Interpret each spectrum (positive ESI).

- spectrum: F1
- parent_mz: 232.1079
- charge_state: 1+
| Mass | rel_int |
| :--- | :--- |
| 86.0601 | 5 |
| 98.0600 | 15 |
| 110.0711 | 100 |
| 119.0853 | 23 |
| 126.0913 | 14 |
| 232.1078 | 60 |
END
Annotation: Ion formula C12H14N3O2+; adduct and structure open. tR 5.2 min.
Peak assignments: 232.1078: precursor | 119.0853: C9H11+ | 110.0711: C5H8N3+ | 98.0600: C5H8NO+ | 86.0601: C4H8NO+

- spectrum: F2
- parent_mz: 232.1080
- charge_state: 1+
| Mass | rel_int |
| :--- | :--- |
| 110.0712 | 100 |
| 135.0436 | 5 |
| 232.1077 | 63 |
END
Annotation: Likely formula C12H13N3O2 ([M+H]+, ion C12H14N3O2+). tR 4.1 min.
Ranked candidates for C12H13N3O2 [M+H]+: Preclathridine A, Cn1cc(Cc2ccc3c(c2)OCO3)nc1N 0.22 | 4-(1,3-benzodioxol-5-ylmethyl)-5-methyl-1H-imidazol-2-amine, Cc1[nH]c(N)nc1Cc1ccc2c(c1)OCO2 0.22 | other 0.56
Peak assignments: 232.1077: precursor | 135.0436: C8H7O2+ (C4H7N3 lost) | 110.0712: C5H8N3+

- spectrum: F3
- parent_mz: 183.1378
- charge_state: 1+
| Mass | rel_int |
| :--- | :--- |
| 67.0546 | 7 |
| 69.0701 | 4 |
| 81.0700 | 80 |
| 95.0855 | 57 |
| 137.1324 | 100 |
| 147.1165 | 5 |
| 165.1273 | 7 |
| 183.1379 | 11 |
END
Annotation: Likely formula C11H18O2 ([M+H]+, ion C11H19O2+). tR 4.3 min.
Peak assignments: 183.1379: precursor | 165.1273: C11H17O+ (H2O lost) | 147.1165: C11H15+ (2 H2O lost) | 137.1324: C10H17+ (CH2O2 lost) | 95.0855: C7H11+ (C4H8O2 lost) | 81.0700: C6H9+ | 69.0701: C5H9+ | 67.0546: C5H7+

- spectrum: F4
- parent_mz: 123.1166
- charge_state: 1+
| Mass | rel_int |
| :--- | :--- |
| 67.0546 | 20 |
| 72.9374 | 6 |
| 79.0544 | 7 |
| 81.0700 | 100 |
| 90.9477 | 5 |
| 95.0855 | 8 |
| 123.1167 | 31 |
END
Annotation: Ion formula C9H15+; adduct and structure open. tR 3.9 min.
Peak assignments: 123.1167: precursor | 95.0855: C7H11+ (C2H4 lost) | 81.0700: C6H9+ (C3H6 lost) | 79.0544: C6H7+ (C3H8 lost) | 67.0546: C5H7+ (C4H8 lost)

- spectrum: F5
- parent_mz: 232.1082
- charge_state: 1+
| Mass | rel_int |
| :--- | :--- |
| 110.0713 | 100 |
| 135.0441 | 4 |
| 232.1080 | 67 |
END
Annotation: Likely formula C12H13N3O2 ([M+H]+, ion C12H14N3O2+). Class: Benzodioxoles. tR 3.7 min.
Ranked candidates for C12H13N3O2 [M+H]+: Preclathridine A, Cn1cc(Cc2ccc3c(c2)OCO3)nc1N 0.22 | 4-(1,3-benzodioxol-5-ylmethyl)-5-methyl-1H-imidazol-2-amine, Cc1[nH]c(N)nc1Cc1ccc2c(c1)OCO2 0.22 | other 0.56
Peak assignments: 232.1080: precursor | 135.0441: C8H7O2+ (C4H7N3 lost) | 110.0713: C5H8N3+

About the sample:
Source given for the study: environmental samples
Acquired on: Q Exactive
Sample: method: C18 reversed-phase, positive mode, Q Exactive DDA
Project: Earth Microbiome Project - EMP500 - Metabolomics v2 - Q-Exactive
